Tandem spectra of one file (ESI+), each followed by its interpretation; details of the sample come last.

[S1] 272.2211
(55.0547,55) (C4H7+), (57.0703,50) (C4H9+), (69.0701,69) (C5H9+), (70.0654,73) (C4H8N+), (72.0446,53) (C3H6NO+), (81.0700,73) (C6H9+ (loss of C9H21NO3)), (83.0856,141) (C6H11+ (loss of C9H19NO3)), (84.9597,61), (95.0854,109) (C7H11+ (loss of C8H19NO3)), (97.1011,53) (C7H13+ (loss of C8H17NO3)), (98.0600,107) (C5H8NO+ (loss of C10H22O2)), (99.0440,58) (C5H7O2+ (loss of C10H23NO)), (100.0755,54) (C5H10NO+ (loss of C10H20O2)), (116.0705,501) (C5H10NO2+ (loss of C10H20O)), (117.0545,100) (C5H9O3+ (loss of C10H21N)), (156.1747,443) (C10H22N+ (loss of C5H8O3)), (182.1899,51) (C12H24N+ (loss of C3H6O3)), (194.1904,54) (C13H24N+ (loss of C2H6O3)), (212.2007,458) (C13H26NO+ (loss of C2H4O2)), (244.2268,52) (C14H30NO2+ (loss of CO)), (254.2111,118) (C15H28NO2+ (loss of H2O)), (272.2215,999) (C15H30NO3+ precursor)
The ion is C15H30NO3+. Confidence 0.95. Elutes at 303 s.

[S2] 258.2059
(55.0547,61) (C4H7+), (60.0812,73) (C3H10N+ (loss of C11H18O3)), (67.0546,77) (C5H7+ (loss of C9H21NO3)), (69.0702,157) (C5H9+ (loss of C9H19NO3)), (70.0655,61) (C4H8N+ (loss of C10H20O3)), (81.0700,86) (C6H9+ (loss of C8H19NO3)), (83.0856,85) (C6H11+ (loss of C8H17NO3)), (85.0285,228) (C4H5O2+ (loss of C10H23NO)), (88.0394,81) (C3H6NO2+ (loss of C11H22O)), (93.0699,93) (C7H9+ (loss of C7H19NO3)), (95.0855,80) (C7H11+ (loss of C7H17NO3)), (98.0600,86) (C5H8NO+ (loss of C9H20O2)), (99.0440,67) (C5H7O2+ (loss of C9H21NO)), (100.0756,76) (C5H10NO+ (loss of C9H18O2)), (116.0706,508) (C5H10NO2+ (loss of C9H18O)), (117.0545,85) (C5H9O3+ (loss of C9H19N)), (118.0862,56) (C5H12NO2+ (loss of C9H16O)), (142.1591,468) (C9H20N+ (loss of C5H8O3)), (198.1852,427) (C12H24NO+ (loss of C2H4O2)), (234.9515,197), (240.1958,105) (C14H26NO2+ (loss of H2O)), (258.2061,999) (C14H28NO3+ precursor)
The ion is C14H28NO3+. Confidence 0.97. Elutes at 276 s.

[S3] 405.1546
(67.0546,85) (C5H7+), (69.0702,86) (C5H9+), (79.0542,74) (C6H7+), (81.0701,158) (C6H9+), (85.0649,79) (C5H9O+), (93.0699,123) (C7H9+), (95.0853,174) (C7H11+), (107.0855,117) (C8H11+), (109.1012,103) (C8H13+), (119.0856,81) (C9H11+), (121.1009,115) (C9H13+), (135.1167,83) (C10H15+), (136.0617,172), (137.0458,104), (149.1323,99) (C11H17+), (161.1325,73) (C12H17+), (165.0160,246), (189.1635,94) (C14H21+), (225.1826,450) (C12H26NaO2+ (loss of C4H4O6S)), (307.1871,999) (C16H28NaO4+ (loss of H2O4S)), (359.1213,100), (377.1303,500)
Ion C16H30NaO8S+, likely [M+Na]+ of C16H30O8S; structure open. Class: Fatty Acyls. Confidence 0.93. Elutes at 299 s.
Chance of each structure for C16H30O8S [M+Na]+: 4-(2-decoxyethoxy)-4-oxo-3-sulfobutanoic acid, CCCCCCCCCCOCCOC(=O)C(CC(=O)O)S(=O)(=O)O: 0.16; CCCCCCCCCCOCCOC(=O)CC(C(=O)O)S(=O)(=O)O (in silico): 0.07; something else: 0.77

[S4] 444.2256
(57.0703,114) (C4H9+), (71.0858,116) (C5H11+), (73.0286,61) (C3H5O2+), (81.0699,33), (85.1012,125) (C6H13+), (89.0597,295) (C4H9O2+), (99.0075,43) (C4H3O3+), (99.0440,42) (C5H7O2+), (107.0702,396) (C4H11O3+), (143.0338,999) (C6H7O4+), (144.0371,32), (145.0495,854) (C6H9O4+), (206.9959,45) (C6H7O6S+), (225.0063,925) (C6H9O7S+), (226.0097,36), (247.2263,62) (C14H31O3+ (loss of C4H7NO6S)), (251.0218,31), (269.0323,56), (287.0427,101) (C8H15O9S+ (loss of C10H23N)), (375.1687,40), (398.1834,51) (C16H32NO8S+ (loss of C2H6O))
Ion C18H38NO9S+, likely [M+NH4]+ of C18H34O9S; structure open. Class: Fatty Acyls. Confidence 0.97. Elutes at 305 s.
Chance of each structure for C18H34O9S [M+NH4]+: CCCCCCCCCCOCCOCCOC(=O)CC(C(=O)O)S(=O)(=O)O (in silico): 0.08; CCCCCCCCCCOCCOCCOC(=O)C(CC(=O)O)S(=O)(=O)O (in silico): 0.05; something else: 0.87

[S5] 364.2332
(55.0546,62) (C4H7+), (57.0339,49) (C3H5O+), (67.0546,378) (C5H7+), (69.0701,82) (C5H9+), (71.0494,71) (C4H7O+), (79.0544,113) (C6H7+), (81.0700,183) (C6H9+), (83.0855,100) (C6H11+), (85.0649,320) (C5H9O+), (93.0698,307) (C7H9+), (95.0855,300) (C7H11+), (107.0855,344) (C8H11+), (109.1012,771) (C8H13+), (111.0804,166) (C7H11O+), (121.1010,167) (C9H13+), (149.1325,999) (C11H17+), (150.1359,61), (167.1432,238) (C11H19O+ (loss of C6H15NO6)), (169.1221,102) (C10H17O2+ (loss of C7H17NO5)), (227.1638,62) (C13H23O3+ (loss of C4H11NO4)), (287.1850,57) (C15H27O5+ (loss of C2H7NO2)), (305.1350,192)
Ion C17H34NO7+, likely [M+NH4]+ of C17H30O7; structure open. Confidence 0.99. Elutes at 281 s.

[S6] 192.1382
(56.9653,105), (72.0447,34), (72.0810,52) (C4H10N+ (loss of C8H8O)), (97.9913,45), (100.0756,65) (C5H10NO+ (loss of C7H8)), (110.0713,50), (119.0492,999) (C8H7O+ (loss of C4H11N)), (120.0525,35), (128.0193,141), (128.9861,71), (146.9966,89), (174.1125,67), (178.1227,76) (C11H16NO+ (loss of CH2)), (192.1383,692) (C12H18NO+ precursor)
The ion is C12H18NO+. Class: Benzene and substituted derivatives. Confidence 1.00. Elutes at 261 s.

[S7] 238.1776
(56.9652,74), (70.0654,69) (C4H8N+ (loss of C8H17NaO2)), (81.0699,101) (C6H9+ (loss of C6H16NNaO2)), (85.0284,140) (C4H5O2+ (loss of C8H20NNa)), (86.0967,77) (C5H12N+ (loss of C7H13NaO2)), (89.0597,999), (93.0699,106) (C7H9+ (loss of C5H16NNaO2)), (95.0491,75) (C6H7O+ (loss of C6H18NNaO)), (95.0855,88) (C7H11+ (loss of C5H14NNaO2)), (98.9753,78), (116.9860,100), (119.0855,72) (C9H11+ (loss of C3H14NNaO2)), (133.0859,350), (134.9963,93), (195.1489,88), (198.0005,83), (206.1146,116), (209.1647,91), (215.1179,80), (216.0119,90), (224.1250,208), (238.1778,863) (C12H25NNaO2+ precursor)
Ion C12H25NNaO2+, likely [M+Na]+ of C12H25NO2; structure open. This ion alone may not settle the call. Confidence 0.90. Elutes at 281 s.

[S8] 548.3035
(81.0701,334) (C6H9+), (89.0598,718), (93.0700,310) (C7H9+), (95.0856,583) (C7H11+), (97.0648,367) (C6H9O+), (107.0855,300) (C8H11+), (133.0860,386), (133.1010,315), (136.0618,325), (145.1013,495) (C11H13+), (147.1169,354) (C11H15+), (157.1012,440) (C12H13+), (159.1169,437) (C12H15+), (161.1325,322) (C12H17+), (173.1326,337) (C13H17+), (209.1324,405) (C16H17+), (269.1902,417) (C19H25O+), (391.2635,650) (C27H35O2+ (loss of C3H11NO4S)), (409.2740,854) (C27H37O3+ (loss of C3H9NO3S)), (441.2461,361) (C27H37O3S+ (loss of C3H9NO3)), (530.2934,819) (C30H44NO5S+ (loss of H2O)), (548.3020,999) (C30H46NO6S+ precursor)
The ion is C30H46NO6S+. Confidence 0.94. Elutes at 282 s.

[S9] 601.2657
(87.0441,32), (89.0597,98), (133.0859,47), (179.9810,95), (197.9917,101), (202.9971,41), (243.1129,57) (C14H15N2O2+), (271.1435,67) (C16H19N2O2+), (285.1227,149) (C16H17N2O3+), (299.1383,999) (C17H19N2O3+), (300.1422,98), (303.1332,99) (C16H19N2O4+)
The ion is C33H37N4O7+. Class: Tetrapyrroles and derivatives. Confidence 0.95. Elutes at 290 s.

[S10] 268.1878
(55.0547,113) (C4H7+), (56.9653,214), (67.0544,111) (C5H7+), (69.0702,163) (C5H9+ (loss of C8H18NNaO3)), (81.0700,203) (C6H9+ (loss of C7H18NNaO3)), (85.0284,369) (C4H5O2+ (loss of C9H22NNaO)), (93.0698,110) (C7H9+ (loss of C6H18NNaO3)), (95.0855,266) (C7H11+ (loss of C6H16NNaO3)), (98.9753,134), (107.0852,165) (C8H11+ (loss of C5H16NNaO3)), (109.1011,117) (C8H13+ (loss of C5H14NNaO3)), (119.0856,132) (C9H11+ (loss of C4H16NNaO3)), (121.1008,121) (C9H13+ (loss of C4H14NNaO3)), (215.1184,140), (222.1488,132), (224.1250,178) (C10H19NNaO3+ (loss of C3H8)), (238.1385,152), (244.9361,235), (245.1478,134), (247.1448,320), (256.1496,230), (268.1878,999) (C13H27NNaO3+ precursor)
Ion C13H27NNaO3+, likely [M+Na]+ of C13H27NO3; structure open. This ion alone may not settle the call. Confidence 0.91. Elutes at 283 s.

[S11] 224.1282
(69.0702,89) (C5H9+ (loss of C7H9NO3)), (82.0652,68) (C5H8N+ (loss of C7H10O3)), (94.0651,360) (C6H8N+ (loss of C6H10O3)), (108.0807,49) (C7H10N+ (loss of C5H8O3)), (110.0599,59) (C6H8NO+ (loss of C6H10O2)), (113.9637,121), (122.0599,117) (C7H8NO+ (loss of C5H10O2)), (136.1123,76) (C9H14N+ (loss of C3H4O3)), (140.0708,63) (C7H10NO2+ (loss of C5H8O)), (141.9587,77), (149.0234,192), (150.1278,628) (C10H16N+ (loss of C2H2O3)), (155.9748,74), (159.9692,67), (176.9807,141), (178.1226,386) (C11H16NO+ (loss of CH2O2)), (181.0850,58) (C10H13O3+ (loss of C2H5N)), (182.1171,49) (C10H16NO2+ (loss of C2H2O)), (196.1332,999) (C11H18NO2+ (loss of CO)), (197.1364,56), (199.9964,100), (224.1281,89) (C12H18NO3+ precursor)
The ion is C12H18NO3+. Class: Carboxylic acids and derivatives. Confidence 1.00. Elutes at 261 s.

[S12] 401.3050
(81.0701,268), (93.0699,285) (C7H9+), (95.0855,762) (C7H11+), (107.0855,317) (C8H11+), (109.1012,268) (C8H13+), (113.0960,262), (133.1012,299), (143.0856,337) (C11H11+), (145.1012,485) (C11H13+), (159.1168,304) (C12H15+), (169.1012,377) (C13H13+), (183.1168,303) (C14H15+), (187.1482,368) (C14H19+), (197.1324,285) (C15H17+), (225.1640,277) (C17H21+ (loss of C9H20O3)), (239.1795,445) (C18H23+ (loss of C8H18O3)), (251.1792,528), (283.2054,340) (C20H27O+ (loss of C6H14O2)), (347.2737,667) (C26H35+ (loss of 3 H2O)), (365.2841,999) (C26H37O+ (loss of 2 H2O)), (383.2946,806) (C26H39O2+ (loss of H2O)), (401.3058,637) (C26H41O3+ precursor)
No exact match. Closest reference: 5beta-Bufol, CC(CCCC(C)(O)CO)C1CCC2C3C(O)CC4CC(O)CCC4(C)C3CC(O)C12C ([M+H-2H2O]+ 417.3363), shifted by -16.0313 (-CH4). That gives C26H41O3+. The formula is firmer than the structure. Elutes at 267 s.

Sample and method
Sample origin: Homo sapiens
Mass spectrometer: Q Exactive
Study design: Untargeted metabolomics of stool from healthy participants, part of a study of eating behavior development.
Method: C18 RP-UHPLC, Q Exactive, positive mode
Material: stool
Clinical group: healthy
Extract: ethanol-water (9:1)
Title: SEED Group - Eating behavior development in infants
Keywords: Metabolomics
